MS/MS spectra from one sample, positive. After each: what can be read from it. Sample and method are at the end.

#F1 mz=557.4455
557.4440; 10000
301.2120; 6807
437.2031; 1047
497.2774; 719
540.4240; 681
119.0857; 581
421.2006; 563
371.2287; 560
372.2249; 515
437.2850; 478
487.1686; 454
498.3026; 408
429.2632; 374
Not annotated. Retention 2.3 min.

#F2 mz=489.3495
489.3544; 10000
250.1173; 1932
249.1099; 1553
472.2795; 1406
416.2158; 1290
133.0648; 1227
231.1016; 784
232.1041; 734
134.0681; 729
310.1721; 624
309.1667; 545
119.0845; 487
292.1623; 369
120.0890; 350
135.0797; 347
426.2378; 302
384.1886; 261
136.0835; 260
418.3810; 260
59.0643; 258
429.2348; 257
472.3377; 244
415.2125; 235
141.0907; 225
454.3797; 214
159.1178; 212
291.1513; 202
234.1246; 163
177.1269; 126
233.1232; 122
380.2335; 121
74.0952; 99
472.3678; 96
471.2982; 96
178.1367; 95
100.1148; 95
Not annotated. Retention 1.2 min.

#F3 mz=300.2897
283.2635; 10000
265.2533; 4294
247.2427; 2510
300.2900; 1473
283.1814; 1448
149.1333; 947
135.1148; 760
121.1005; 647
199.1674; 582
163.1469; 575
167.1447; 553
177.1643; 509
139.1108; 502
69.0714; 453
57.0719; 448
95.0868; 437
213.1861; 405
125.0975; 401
Ion formula C18H38NO2+; adduct and structure open. Retention 3.0 min.
Peak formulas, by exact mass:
121.1005 = C9H13+
149.1333 = C11H17+
213.1861 = C13H25O2+ loss of C5H13N
247.2427 = C18H31+ loss of 2 H2O + NH3
265.2533 = C18H33O+ loss of H2O + NH3
283.2635 = C18H35O2+ loss of NH3
300.2900 = C18H38NO2+ precursor

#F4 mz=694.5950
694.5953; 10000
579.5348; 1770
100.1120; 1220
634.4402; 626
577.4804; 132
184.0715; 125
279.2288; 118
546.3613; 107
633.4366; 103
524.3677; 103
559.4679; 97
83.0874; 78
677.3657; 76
No annotation. Retention 2.4 min.

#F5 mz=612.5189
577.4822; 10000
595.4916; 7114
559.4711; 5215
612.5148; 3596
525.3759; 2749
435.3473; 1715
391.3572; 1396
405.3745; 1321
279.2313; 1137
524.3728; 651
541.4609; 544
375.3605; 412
Likely formula C36H66O6 ([M+NH4]+, ion C36H70NO6+). Retention 2.3 min.
Peak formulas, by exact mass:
279.2313 = C18H31O2+
375.3605 = C26H47O+
391.3572 = C26H47O2+
405.3745 = C27H49O2+
541.4609 = C36H61O3+ loss of H9NO3
559.4711 = C36H63O4+ loss of 2 H2O + NH3
577.4822 = C36H65O5+ loss of H2O + NH3
595.4916 = C36H67O6+ loss of NH3
612.5148 = C36H70NO6+ precursor

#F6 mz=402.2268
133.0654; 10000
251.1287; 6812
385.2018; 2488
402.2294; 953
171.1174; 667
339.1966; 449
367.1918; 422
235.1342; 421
Ion formula probably C23H32NO5+. Retention 0.9 min.
Peak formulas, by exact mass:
133.0654 = C9H9O+
171.1174 = C13H15+
235.1342 = C14H19O3+
251.1287 = C14H19O4+
339.1966 = C22H27O3+ loss of CH5NO2
367.1918 = C23H27O4+ loss of H2O + NH3
385.2018 = C23H29O5+ loss of NH3
402.2294 = C23H32NO5+ precursor

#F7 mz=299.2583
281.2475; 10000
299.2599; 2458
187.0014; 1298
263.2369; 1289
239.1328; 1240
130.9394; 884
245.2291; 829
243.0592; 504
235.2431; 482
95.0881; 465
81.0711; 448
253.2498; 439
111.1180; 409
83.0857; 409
Likely formula C18H34O3 ([M+H]+, ion C18H35O3+). Class: Fatty Acyls. Retention 1.0 min.
Chance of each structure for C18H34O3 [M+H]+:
10-Oxooctadecanoic acid, CCCCCCCCC(=O)CCCCCCCCC(=O)O: 0.16
FA 18:1+1O, CCCCCCCCC1OC1CCCCCCCC(=O)O: 0.07
9-Oxooctadecanoic acid, CCCCCCCCCC(=O)CCCCCCCC(=O)O: 0.04
8-oxo-octadecanoic acid, CCCCCCCCCCC(=O)CCCCCCC(=O)O: 0.04
something else: 0.69
Peak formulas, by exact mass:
83.0857 = C6H11+
235.2431 = C17H31+ loss of CH2O2 + H2O
263.2369 = C18H31O+ loss of 2 H2O
281.2475 = C18H33O2+ loss of H2O
299.2599 = C18H35O3+ precursor

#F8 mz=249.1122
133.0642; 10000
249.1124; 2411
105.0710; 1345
Ion formula C14H17O4+; adduct and structure open. Retention 1.2 min.
Peak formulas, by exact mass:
133.0642 = C9H9O+
249.1124 = C14H17O4+ precursor

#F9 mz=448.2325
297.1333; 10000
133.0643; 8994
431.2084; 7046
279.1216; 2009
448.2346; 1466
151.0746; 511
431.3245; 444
Likely formula C24H30O7 ([M+NH4]+, ion C24H34NO7+). Retention 0.6 min.
Peak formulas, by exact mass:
133.0643 = C9H9O+
151.0746 = C9H11O2+
279.1216 = C15H19O5+
297.1333 = C15H21O6+
431.2084 = C24H31O7+ loss of NH3
448.2346 = C24H34NO7+ precursor

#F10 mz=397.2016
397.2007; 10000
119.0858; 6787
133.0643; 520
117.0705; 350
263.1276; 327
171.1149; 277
Ion formula C24H29O5+; adduct and structure open. Retention 0.6 min.
Chance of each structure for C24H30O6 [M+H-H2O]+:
Dimethyldibenzylidene sorbitol, Cc1ccc(C2OC3COC(c4ccc(C)c(C)c4)OC3C(C(O)CO)O2)cc1C: 0.21
Cc1ccc(C)c(C2OC3COC(c4cc(C)ccc4C)OC3C(C(O)CO)O2)c1: 0.07
something else: 0.72
Peak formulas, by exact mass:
117.0705 = C9H9+
119.0858 = C9H11+
133.0643 = C9H9O+
263.1276 = C15H19O4+
397.2007 = C24H29O5+ precursor

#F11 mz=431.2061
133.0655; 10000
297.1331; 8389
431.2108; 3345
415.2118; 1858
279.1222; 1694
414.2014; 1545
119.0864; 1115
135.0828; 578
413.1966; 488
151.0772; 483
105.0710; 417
Likely formula C24H30O7 ([M+H]+, ion C24H31O7+). Retention 0.6 min.
Peak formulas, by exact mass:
119.0864 = C9H11+
133.0655 = C9H9O+
279.1222 = C15H19O5+
297.1331 = C15H21O6+
413.1966 = C24H29O6+ loss of H2O
431.2108 = C24H31O7+ precursor

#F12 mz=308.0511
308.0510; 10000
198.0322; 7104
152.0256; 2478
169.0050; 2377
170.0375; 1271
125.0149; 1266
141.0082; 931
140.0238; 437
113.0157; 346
Putatively Clopidogrel carboxylic acid (C15H14ClNO2S, [M+H]+): C1CN(C(C(=O)O)c2ccccc2Cl)Cc2ccsc21. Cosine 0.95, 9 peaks. Retention 0.5 min.
Peak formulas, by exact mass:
113.0157 = C6H6Cl+ (piece *c1ccccc1Cl)
125.0149 = C7H6Cl+ chlorobenzyl
152.0256 = C8H7ClN+
169.0050 = C8H6ClO2+ (piece *C(C(=O)O)c1ccccc1Cl)
170.0375 = C8H9ClNO+
198.0322 = C9H9ClNO2+
308.0510 = C15H15ClNO2S+ precursor

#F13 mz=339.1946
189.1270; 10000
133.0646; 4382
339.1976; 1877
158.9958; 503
Ion formula C22H27O3+; adduct and structure open. Retention 1.5 min.
Peak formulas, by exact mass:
133.0646 = C9H9O+
189.1270 = C13H17O+
339.1976 = C22H27O3+ precursor

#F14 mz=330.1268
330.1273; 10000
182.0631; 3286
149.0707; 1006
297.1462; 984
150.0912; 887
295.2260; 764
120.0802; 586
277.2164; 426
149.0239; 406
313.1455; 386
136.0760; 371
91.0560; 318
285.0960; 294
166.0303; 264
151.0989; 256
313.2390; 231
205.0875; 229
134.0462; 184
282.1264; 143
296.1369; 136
Formula C17H19N3O2S, ion [M+H]+. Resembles Ufiprazole (COc1ccc2nc(SCc3ncc(C)c(OC)c3C)[nH]c2c1) but not peak for peak; possibly an isomer. (Benzimidazoles). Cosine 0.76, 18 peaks. Retention 0.5 min.
Peak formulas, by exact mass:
120.0802 = C8H10N+
136.0760 = C8H10NO+
149.0707 = C8H9N2O+
150.0912 = C9H12NO+
182.0631 = C9H12NOS+
297.1462 = C17H19N3O2+•
330.1273 = C17H20N3O2S+ precursor

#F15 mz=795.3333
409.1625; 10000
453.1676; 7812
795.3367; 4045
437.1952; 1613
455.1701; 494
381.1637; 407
Ion formula C44H52NaO12+; adduct and structure open. Retention 0.5 min.

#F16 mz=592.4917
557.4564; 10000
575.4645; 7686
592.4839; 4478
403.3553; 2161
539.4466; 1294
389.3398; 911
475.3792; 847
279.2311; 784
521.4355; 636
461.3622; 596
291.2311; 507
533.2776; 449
Likely formula C36H62O5 ([M+NH4]+, ion C36H66NO5+). Retention 2.6 min.
Peak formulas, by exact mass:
279.2311 = C18H31O2+
291.2311 = C19H31O2+
389.3398 = C26H45O2+
403.3553 = C27H47O2+
461.3622 = C29H49O4+
475.3792 = C30H51O4+
521.4355 = C36H57O2+ loss of H9NO3
539.4466 = C36H59O3+ loss of 2 H2O + NH3
557.4564 = C36H61O4+ loss of H2O + NH3
575.4645 = C36H63O5+ loss of NH3

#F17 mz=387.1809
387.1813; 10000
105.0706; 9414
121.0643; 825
Ion formula C22H27O6+; adduct and structure open. Retention 0.5 min.
Peak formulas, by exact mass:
105.0706 = C8H9+
121.0643 = C8H9O+
387.1813 = C22H27O6+ precursor

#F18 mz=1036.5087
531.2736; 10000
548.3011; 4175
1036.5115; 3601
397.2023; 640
Not annotated. Retention 2.1 min.

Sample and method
Organism: Homo sapiens
Clinical group: scleroderma with PAH
Treatment: rest
Method: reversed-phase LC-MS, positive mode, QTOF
Material: plasma
Dataset: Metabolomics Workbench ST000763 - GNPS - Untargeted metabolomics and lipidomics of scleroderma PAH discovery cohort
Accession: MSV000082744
